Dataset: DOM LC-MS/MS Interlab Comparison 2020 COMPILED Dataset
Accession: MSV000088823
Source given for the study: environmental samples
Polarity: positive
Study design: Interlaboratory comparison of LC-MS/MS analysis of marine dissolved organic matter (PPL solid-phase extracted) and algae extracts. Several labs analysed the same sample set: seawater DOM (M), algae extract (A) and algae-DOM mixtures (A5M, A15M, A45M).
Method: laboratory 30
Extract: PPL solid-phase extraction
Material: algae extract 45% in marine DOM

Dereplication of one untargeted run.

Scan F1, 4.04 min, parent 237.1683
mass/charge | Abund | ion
59.049 | 591 | C3H7O+ (loss of C8H18O4)
81.069 | 134 | C6H9+ (loss of C5H16O5)
95.085 | 130 | C7H11+ (loss of C4H14O5)
103.075 | 1000 | C5H11O2+ (loss of C6H14O3)
109.064 | 80 | C7H9O+ (loss of C4H16O4)
135.080 | 89 | C9H11O+ (loss of C2H14O4)
141.090 | 438 | C8H13O2+ (loss of C3H12O3)
149.095 | 107 | C10H13O+ (loss of CH12O4)
163.074 | 83 | 
169.121 | 404 | C10H17O2+ (loss of CH8O3)
173.095 | 93 | 
177.089 | 153 | 
191.105 | 261 | 
219.098 | 206 | 
What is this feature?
C11H25O5+; most likely C11H24O5 as [M+H]+. No structure assigned. Class: Organooxygen compounds.

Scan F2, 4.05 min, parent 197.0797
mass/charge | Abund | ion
55.018 | 138 | C3H3O+ (loss of C7H10O3)
79.054 | 267 | C6H7+ (loss of C4H6O4)
81.069 | 59 | C6H9+ (loss of C4H4O4)
95.049 | 62 | C6H7O+ (loss of C4H6O3)
95.085 | 62 | C7H11+ (loss of C3H2O4)
105.069 | 108 | C8H9+ (loss of C2H4O4)
107.048 | 171 | C7H7O+ (loss of C3H6O3)
109.064 | 171 | C7H9O+ (loss of C3H4O3)
123.080 | 400 | C8H11O+ (loss of C2H2O3)
133.064 | 119 | C9H9O+ (loss of CH2O2 + H2O)
137.059 | 714 | C8H9O2+ (loss of C2H4O2)
151.074 | 1000 | C9H11O2+ (loss of CH2O2)
169.085 | 562 | C9H13O3+ (loss of CO)
179.069 | 178 | C10H11O3+ (loss of H2O)
Which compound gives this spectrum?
Ion formula C10H13O4+; adduct and structure open.

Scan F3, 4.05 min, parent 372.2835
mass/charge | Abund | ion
89.059 | 93 | 
114.091 | 258 | C6H12NO+
129.090 | 43 | C7H13O2+
133.085 | 61 | 
146.117 | 102 | C7H16NO2+
227.174 | 78 | C12H23N2O2+ (loss of C7H15NO2)
242.173 | 299 | C13H24NO3+ (loss of C6H14N2O)
259.200 | 235 | C13H27N2O3+ (loss of C6H11NO)
291.121 | 54 | 
319.116 | 54 | 
337.126 | 97 | 
355.136 | 59 | 
355.259 | 122 | 
372.284 | 1000 | C19H38N3O4+ (precursor)
Identity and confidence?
C19H38N3O4+; most likely C19H37N3O4 as [M+H]+. No structure assigned.
Chance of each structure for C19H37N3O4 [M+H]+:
- COC(=O)CCCCCNC(=O)CCCCCNC(=O)CCCCCN (in silico) 0.17
- not listed 0.83

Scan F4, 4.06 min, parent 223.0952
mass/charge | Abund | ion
97.064 | 135 | C6H9O+ (loss of C6H6O3)
109.064 | 338 | C7H9O+ (loss of C5H6O3)
121.064 | 151 | C8H9O+ (loss of C4H6O3)
135.080 | 218 | C9H11O+ (loss of C3H4O3)
135.116 | 139 | C10H15+ (loss of C2O4)
149.059 | 1000 | C9H9O2+ (loss of C3H6O2)
159.116 | 99 | 
163.074 | 276 | C10H11O2+ (loss of C2H4O2)
163.111 | 201 | 
177.126 | 146 | 
181.085 | 86 | C10H13O3+ (loss of C2H2O)
191.068 | 86 | C11H11O3+ (loss of CH4O)
205.121 | 223 | 
223.094 | 227 | C12H15O4+ (precursor)
Best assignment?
Ion formula C12H15O4+; adduct and structure open.

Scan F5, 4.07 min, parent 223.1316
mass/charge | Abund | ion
97.064 | 186 | C6H9O+ (loss of C7H10O2)
109.064 | 512 | C7H9O+ (loss of C6H10O2)
121.064 | 289 | C8H9O+ (loss of C5H10O2)
135.080 | 411 | C9H11O+ (loss of C4H8O2)
135.116 | 213 | C10H15+ (loss of C3H4O3)
145.100 | 112 | C11H13+ (loss of C2H6O3)
149.059 | 1000 | C9H9O2+ (loss of C4H10O)
159.116 | 164 | C12H15+ (loss of CH2O2 + H2O)
163.074 | 417 | C10H11O2+ (loss of C3H8O)
163.111 | 284 | C11H15O+ (loss of C2H4O2)
177.126 | 216 | C12H17O+ (loss of CH2O2)
187.111 | 127 | C13H15O+ (loss of 2 H2O)
205.121 | 362 | C13H17O2+ (loss of H2O)
223.131 | 867 | C13H19O3+ (precursor)
Which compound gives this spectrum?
Ion formula C13H19O3+; adduct and structure open.
